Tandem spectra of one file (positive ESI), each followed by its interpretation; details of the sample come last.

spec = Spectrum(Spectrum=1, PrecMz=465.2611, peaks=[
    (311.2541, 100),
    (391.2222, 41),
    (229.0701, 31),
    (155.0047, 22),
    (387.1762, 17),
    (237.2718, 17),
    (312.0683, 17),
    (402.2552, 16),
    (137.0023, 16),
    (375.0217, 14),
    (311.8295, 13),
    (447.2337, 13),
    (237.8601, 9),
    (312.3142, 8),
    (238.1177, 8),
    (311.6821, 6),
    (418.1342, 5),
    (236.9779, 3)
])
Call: No annotation. RT 5.7 min.

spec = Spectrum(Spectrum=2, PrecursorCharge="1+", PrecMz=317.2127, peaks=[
    (317.2114, 100, "C20H29O3+ (precursor)"),
    (299.2004, 76, "C20H27O2+ loss of H2O"),
    (215.1065, 58, "C14H15O2+"),
    (287.1991, 35, "C19H27O2+ loss of CH2O"),
    (191.1062, 30, "C12H15O2+"),
    (243.1381, 20, "C16H19O2+ loss of C4H10O"),
    (281.1912, 17),
    (217.1222, 17, "C14H17O2+"),
    (205.1231, 16),
    (257.1537, 11, "C17H21O2+ loss of C3H8O"),
    (197.0950, 10),
    (203.1050, 9, "C13H15O2+"),
    (229.1240, 8),
    (239.1410, 7, "C17H19O+ loss of C3H10O2"),
    (173.0570, 7),
    (200.0805, 6),
    (225.1265, 5),
    (95.0878, 5),
    (275.1691, 5),
    (221.1198, 4),
    (169.1013, 4, "C13H13+"),
    (165.0908, 4, "C10H13O2+")
])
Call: Ion formula C20H29O3+; adduct and structure open. Likely class: Prenol lipids. RT 5.8 min.

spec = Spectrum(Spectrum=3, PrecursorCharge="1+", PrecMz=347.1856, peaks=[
    (347.1849, 100, "C20H27O5+ (precursor)"),
    (301.1799, 74, "C19H25O3+ loss of CH2O2"),
    (283.1673, 11, "C19H23O2+ loss of CH2O2 + H2O"),
    (231.1027, 10),
    (259.1347, 9),
    (241.1209, 9, "C16H17O2+"),
    (255.1710, 8),
    (319.1908, 7, "C19H27O4+ loss of CO"),
    (207.1006, 6, "C12H15O3+"),
    (245.1144, 4),
    (221.1208, 3),
    (233.1128, 3),
    (329.1734, 3),
    (258.1225, 3),
    (305.1355, 2)
])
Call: Ion C20H27O5+, likely [M+H]+ of C20H26O5; structure open. RT 5.8 min.

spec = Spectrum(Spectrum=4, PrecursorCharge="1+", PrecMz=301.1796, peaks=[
    (301.1789, 100, "C19H25O3+ (precursor)"),
    (219.1008, 36, "C13H15O3+ loss of C6H10"),
    (231.1015, 16, "C14H15O3+ loss of C5H10"),
    (189.1265, 14, "C13H17O+"),
    (205.0856, 10, "C12H13O3+ loss of C7H12"),
    (189.0543, 9, "C11H9O3+"),
    (233.1160, 6, "C14H17O3+ loss of C5H8"),
    (259.1316, 6, "C16H19O3+ loss of C3H6"),
    (283.1727, 5),
    (207.0999, 4, "C12H15O3+ loss of C7H10"),
    (245.1165, 4, "C15H17O3+ loss of C4H8"),
    (203.0719, 4),
    (169.0593, 3),
    (177.0560, 3),
    (255.1777, 3),
    (185.0581, 3, "C12H9O2+"),
    (258.1184, 3),
    (241.1268, 3),
    (201.0904, 3, "C13H13O2+"),
    (273.1796, 3),
    (213.0896, 3, "C14H13O2+ loss of C5H12O"),
    (93.0326, 2, "C6H5O+")
])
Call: Ion formula C19H25O3+; adduct and structure open. RT 5.8 min.

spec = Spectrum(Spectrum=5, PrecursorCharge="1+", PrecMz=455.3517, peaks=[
    (437.3409, 100, "C30H45O2+ loss of H2O"),
    (149.1307, 48),
    (455.3457, 39, "C30H47O3+ (precursor)"),
    (409.3445, 36, "C29H45O+ loss of CH2O2"),
    (199.1456, 35),
    (177.1639, 34, "C13H21+"),
    (229.1947, 32, "C17H25+"),
    (247.2050, 25, "C17H27O+"),
    (438.3259, 18),
    (391.3288, 17),
    (161.1311, 17, "C12H17+"),
    (207.7633, 15),
    (201.1651, 15),
    (215.1794, 14, "C16H23+"),
    (275.2128, 12),
    (123.1138, 12),
    (261.2206, 12, "C18H29O+"),
    (271.2007, 12),
    (109.1043, 12),
    (252.8766, 12),
    (107.0871, 11),
    (137.1369, 11)
])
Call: Ion formula C30H47O3+; adduct and structure open. Likely class: Prenol lipids. RT 5.8 min.
Possible structures for C30H46O3 [M+H]+ (probability): Betulonic acid, C=C(C)C1CCC2(C(=O)O)CCC3(C)C(CCC4C5(C)CCC(=O)C(C)(C)C5CCC43C)C12: 8%; Moronic acid, CC1(C)C=C2C3CCC4C5(C)CCC(=O)C(C)(C)C5CCC4(C)C3(C)CCC2(C(=O)O)CC1: 4%; none of these: 88%

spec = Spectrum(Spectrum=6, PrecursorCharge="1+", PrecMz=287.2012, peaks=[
    (287.2006, 100, "C19H27O2+ (precursor)"),
    (191.1061, 77, "C12H15O2+ loss of C7H12"),
    (205.1224, 63, "C13H17O2+ loss of C6H10"),
    (217.1212, 62, "C14H17O2+ loss of C5H10"),
    (245.1525, 56, "C16H21O2+ loss of C3H6"),
    (175.0755, 23, "C11H11O2+"),
    (163.0742, 20, "C10H11O2+"),
    (149.0589, 19, "C9H9O2+"),
    (231.1361, 12, "C15H19O2+ loss of C4H8"),
    (165.0907, 8, "C10H13O2+"),
    (189.0913, 8, "C12H13O2+ loss of C7H14"),
    (214.1349, 7),
    (227.1420, 7, "C16H19O+ loss of C3H8O"),
    (203.1061, 7, "C13H15O2+ loss of C6H12"),
    (269.1885, 6, "C19H25O+ loss of H2O"),
    (157.0645, 5, "C11H9O+"),
    (202.0975, 5),
    (179.1050, 5),
    (171.0806, 4, "C12H11O+"),
    (185.0947, 4, "C13H13O+"),
    (131.0495, 4, "C9H7O+"),
    (213.1283, 3)
])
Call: Ion formula C19H27O2+; adduct and structure open. Likely class: Prenol lipids. RT 5.9 min.

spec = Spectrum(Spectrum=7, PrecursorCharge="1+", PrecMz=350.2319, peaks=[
    (287.2014, 100, "C19H27O2+ loss of CH5NO2"),
    (245.1523, 54, "C16H21O2+"),
    (333.2073, 24),
    (217.1199, 16),
    (163.0760, 14),
    (175.0778, 8),
    (205.1246, 6),
    (165.0894, 6),
    (191.1089, 6),
    (149.0617, 4),
    (214.1315, 4)
])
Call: Ion formula C20H32NO4+; adduct and structure open. Another ion of the same compound would help confirm this. RT 6.0 min.

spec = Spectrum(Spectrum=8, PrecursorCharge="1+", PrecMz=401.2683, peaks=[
    (283.2043, 100, "C20H27O+"),
    (383.2571, 69, "C25H35O3+ loss of H2O"),
    (179.0923, 18),
    (199.1127, 18),
    (147.1131, 17),
    (189.8920, 16),
    (173.0962, 15, "C12H13O+"),
    (189.1257, 15, "C13H17O+"),
    (143.0806, 14),
    (145.1042, 14),
    (215.1345, 14),
    (187.1488, 13),
    (199.1408, 13),
    (201.1376, 12),
    (197.1316, 12, "C15H17+"),
    (142.1879, 12),
    (227.1387, 12),
    (215.1724, 11),
    (200.1126, 11),
    (255.2151, 8)
])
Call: Ion formula C25H37O4+; adduct and structure open. RT 6.2 min.

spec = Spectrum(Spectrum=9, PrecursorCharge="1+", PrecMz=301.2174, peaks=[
    (205.1223, 100, "C13H17O2+ loss of C7H12"),
    (301.2159, 96, "C20H29O2+ (precursor)"),
    (219.1371, 79, "C14H19O2+ loss of C6H10"),
    (231.1371, 68, "C15H19O2+ loss of C5H10"),
    (191.1068, 14, "C12H15O2+"),
    (259.1673, 12, "C17H23O2+ loss of C3H6"),
    (163.0738, 9),
    (245.1518, 9, "C16H21O2+ loss of C4H8"),
    (217.1198, 9),
    (216.1124, 6),
    (185.0933, 6),
    (174.0704, 5),
    (177.0918, 5),
    (201.0905, 4, "C13H13O2+"),
    (189.0894, 4, "C12H13O2+"),
    (244.1422, 4),
    (227.1418, 4),
    (203.1055, 3),
    (157.0650, 3),
    (205.1539, 3),
    (199.1130, 3)
])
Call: Ion formula C20H29O2+; adduct and structure open. RT 6.3 min.
Possible structures for C20H28O2 [M+H]+ (probability): C=C(C)c1cc2c(c(OC)c1O)C1(C)CCCC(C)(C)C1C2: 9%; COc1c(C(C)C)cc2c(c1O)C1=C(CC2)C(C)(C)CCC1 (in silico): 3%; none of these: 88%

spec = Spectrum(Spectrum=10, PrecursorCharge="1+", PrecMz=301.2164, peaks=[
    (191.1062, 100, "C12H15O2+"),
    (301.2148, 68, "C20H29O2+ (precursor)"),
    (205.1210, 43, "C13H17O2+ loss of C7H12"),
    (219.1386, 21, "C14H19O2+ loss of C6H10"),
    (217.1214, 17, "C14H17O2+ loss of C6H12"),
    (97.1020, 13),
    (163.0744, 8, "C10H11O2+"),
    (177.0932, 7),
    (149.0612, 6),
    (185.0998, 4),
    (283.2146, 4),
    (157.0655, 4),
    (259.1659, 4),
    (179.1065, 3)
])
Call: Ion formula C20H29O2+; adduct and structure open. Likely class: Prenol lipids. RT 6.5 min.
Possible structures for C20H28O2 [M+H]+ (probability): Sugiol, CC(C)c1cc2c(cc1O)C1(C)CCCC(C)(C)C1CC2=O: 8%; CC(C)C1=CC2=C(C(=O)C1=O)C1(C)CCCC(C)(C)C1CC2: 4%; none of these: 88%

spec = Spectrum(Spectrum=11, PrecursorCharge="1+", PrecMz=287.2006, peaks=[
    (191.1059, 100, "C12H15O2+ loss of C7H12"),
    (287.1995, 100, "C19H27O2+ (precursor)"),
    (205.1222, 91, "C13H17O2+ loss of C6H10"),
    (217.1213, 69, "C14H17O2+ loss of C5H10"),
    (245.1534, 16, "C16H21O2+ loss of C3H6"),
    (231.1359, 16),
    (149.0593, 9, "C9H9O2+"),
    (163.0747, 7, "C10H11O2+"),
    (202.0967, 7),
    (175.0730, 6),
    (203.1072, 5, "C13H15O2+ loss of C6H12"),
    (269.1888, 5, "C19H25O+ loss of H2O"),
    (157.0646, 5, "C11H9O+"),
    (206.1259, 3)
])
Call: Ion formula C19H27O2+; adduct and structure open. Likely class: Prenol lipids. RT 6.7 min.

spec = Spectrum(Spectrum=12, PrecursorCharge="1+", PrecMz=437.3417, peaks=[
    (437.3383, 100, "C30H45O2+ (precursor)"),
    (201.1642, 54, "C15H21+"),
    (191.1784, 39, "C14H23+"),
    (149.1318, 28, "C11H17+"),
    (203.1780, 25, "C15H23+"),
    (189.1639, 24, "C14H21+"),
    (187.1482, 24, "C14H19+"),
    (247.1690, 19, "C16H23O2+"),
    (137.1404, 15),
    (245.1572, 15),
    (185.1278, 14),
    (119.0840, 13),
    (259.1677, 13, "C17H23O2+"),
    (199.1456, 13),
    (159.1154, 12),
    (177.1624, 12, "C13H21+"),
    (163.1507, 11),
    (233.1527, 10, "C15H21O2+"),
    (391.3428, 10),
    (231.1346, 10),
    (229.1570, 9, "C16H21O+"),
    (95.0842, 8)
])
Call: Ion formula C30H45O2+; adduct and structure open. RT 6.8 min.

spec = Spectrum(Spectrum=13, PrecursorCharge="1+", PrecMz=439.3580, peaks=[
    (439.3553, 100, "C30H47O2+ (precursor)"),
    (137.1320, 27, "C10H17+"),
    (393.3499, 26, "C29H45+ loss of CH2O2"),
    (123.1166, 18, "C9H15+"),
    (259.1680, 18, "C17H23O2+"),
    (179.1782, 15, "C13H23+"),
    (95.0836, 9),
    (287.1993, 7, "C19H27O2+"),
    (213.1616, 7),
    (261.1844, 7, "C17H25O2+"),
    (109.1013, 7, "C8H13+"),
    (151.1529, 7),
    (201.1637, 5, "C15H21+"),
    (203.1814, 5),
    (215.1798, 5, "C16H23+"),
    (191.1785, 5, "C14H23+"),
    (269.2245, 5, "C20H29+"),
    (315.2327, 4, "C21H31O2+"),
    (421.3480, 4, "C30H45O+ loss of H2O"),
    (301.2179, 4),
    (245.1596, 4),
    (421.3584, 4)
])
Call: Ion formula C30H47O2+; adduct and structure open. RT 7.0 min.

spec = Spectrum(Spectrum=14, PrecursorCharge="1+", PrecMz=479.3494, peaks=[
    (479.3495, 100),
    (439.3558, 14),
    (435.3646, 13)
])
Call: Ion formula C30H48NaO3+; adduct and structure open. Another ion of the same compound would help confirm this. RT 7.1 min.

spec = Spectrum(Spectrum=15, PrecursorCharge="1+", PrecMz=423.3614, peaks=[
    (423.3610, 100, "C30H47O+ (precursor)"),
    (137.1323, 31, "C10H17+"),
    (179.1794, 18, "C13H23+"),
    (405.3558, 14),
    (395.3649, 13, "C29H47+ loss of CO"),
    (123.1169, 10, "C9H15+"),
    (95.0854, 8, "C7H11+"),
    (109.1018, 7, "C8H13+"),
    (203.1788, 7, "C15H23+"),
    (229.1957, 7, "C17H25+"),
    (199.1458, 5),
    (151.1477, 5, "C11H19+"),
    (271.2419, 5, "C20H31+"),
    (257.2312, 4),
    (395.3350, 4),
    (219.1862, 3),
    (405.2985, 3),
    (283.2453, 3),
    (95.0996, 3),
    (132.0929, 3),
    (177.1582, 3),
    (217.1601, 3)
])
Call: Ion formula C30H47O+; adduct and structure open. RT 7.9 min.

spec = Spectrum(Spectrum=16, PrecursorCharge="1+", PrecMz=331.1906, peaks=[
    (285.1835, 100, "C19H25O2+ loss of CH2O2"),
    (331.1895, 81, "C20H27O4+ (precursor)"),
    (267.1729, 47, "C19H23O+ loss of CH2O2 + H2O"),
    (215.1065, 34, "C14H15O2+"),
    (243.1372, 27, "C16H19O2+ loss of C4H8O2"),
    (225.1261, 24, "C16H17O+"),
    (303.1936, 16, "C19H27O3+ loss of CO"),
    (191.1056, 13, "C12H15O2+"),
    (197.0963, 13, "C14H13O+"),
    (205.1218, 12, "C13H17O2+"),
    (200.0836, 10),
    (245.1498, 9),
    (239.1782, 8, "C18H23+ loss of C2H4O4"),
    (285.2368, 8),
    (217.1209, 8, "C14H17O2+"),
    (289.1442, 7, "C17H21O4+ loss of C3H6"),
    (313.1757, 6),
    (227.1022, 6),
    (183.0819, 5),
    (261.1178, 5),
    (165.0935, 5),
    (177.0895, 5)
])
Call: C20H26O4, seen as [M+H]+. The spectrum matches carnosol, CC(C)c1cc2c(c(O)c1O)C13CCCC(C)(C)C1CC2OC3=O (MSI level 2). Compound class: Prenol lipids. RT 8.1 min.

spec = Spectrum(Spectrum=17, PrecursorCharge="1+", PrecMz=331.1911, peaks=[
    (285.1856, 100, "C19H25O2+ loss of CH2O2"),
    (331.1907, 70, "C20H27O4+ (precursor)"),
    (267.1740, 49, "C19H23O+ loss of CH2O2 + H2O"),
    (215.1063, 48, "C14H15O2+"),
    (225.1283, 30),
    (303.1923, 19),
    (243.1367, 17, "C16H19O2+ loss of C4H8O2"),
    (197.0967, 14, "C14H13O+"),
    (229.1231, 12, "C15H17O2+"),
    (313.1797, 11, "C20H25O3+ loss of H2O"),
    (191.1042, 11),
    (173.0567, 10),
    (217.1216, 8, "C14H17O2+"),
    (271.1701, 6, "C18H23O2+ loss of C2H4O2"),
    (205.1185, 6),
    (275.1262, 6, "C16H19O4+ loss of C4H8"),
    (200.0819, 6),
    (169.0664, 5),
    (187.0756, 5, "C12H11O2+"),
    (285.2213, 5),
    (257.1993, 4),
    (203.1070, 4, "C13H15O2+")
])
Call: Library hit: carnosol; C20H26O4; [M+H]+; CC(C)c1cc2c(c(O)c1O)C13CCCC(C)(C)C1CC2OC3=O. Belongs to Prenol lipids. RT 8.1 min.

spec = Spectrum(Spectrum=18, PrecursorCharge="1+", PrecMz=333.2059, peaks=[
    (287.2005, 100, "C19H27O2+ loss of CH2O2"),
    (245.1521, 55, "C16H21O2+ loss of C4H8O2"),
    (175.0772, 24),
    (205.1222, 17, "C13H17O2+"),
    (163.0748, 17, "C10H11O2+"),
    (149.0613, 14),
    (217.1216, 11, "C14H17O2+"),
    (191.1057, 11, "C12H15O2+"),
    (189.0871, 9),
    (227.1423, 6),
    (214.1346, 6),
    (269.1842, 5),
    (333.2093, 3)
])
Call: Level 2: Carnosic acid | C20H28O4 | [M+H]+ | C(C)(C)c1cc2c(c(O)c1O)C1(C(=O)O)CCCC(C)(C)C1CC2. (Prenol lipids). RT 8.4 min.

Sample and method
Organism or sample type: Rosmarinus officinalis
Instrument: Maxis II qTOF
Method: Maxis II qTOF
Setting: plant zone 3
Material: leaf
Title: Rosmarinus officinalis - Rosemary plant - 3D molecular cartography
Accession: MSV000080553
